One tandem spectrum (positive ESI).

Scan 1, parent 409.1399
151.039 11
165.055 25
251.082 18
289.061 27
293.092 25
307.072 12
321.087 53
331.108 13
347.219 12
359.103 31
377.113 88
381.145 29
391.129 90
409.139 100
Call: Likely formula C22H20N2O6 ([M+H]+, ion C22H21N2O6+). tR 240 s.
Possible structures for C22H20N2O6 [M+H]+ (probability): C=CC1C(O)OC=C(C(=O)OC)C1Cc1nc(C(=O)O)cc2c1[nH]c1ccccc12 (in silico) (0.05) | COC(=O)C1=COC(C)C2C1Cc1nc(C(=O)O)cc3c4ccccc4n(c13)C2O (in silico) (0.05) | other (0.90)

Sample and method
Source given for the study: environmental samples
Mass spectrometer: Q Exactive
Method: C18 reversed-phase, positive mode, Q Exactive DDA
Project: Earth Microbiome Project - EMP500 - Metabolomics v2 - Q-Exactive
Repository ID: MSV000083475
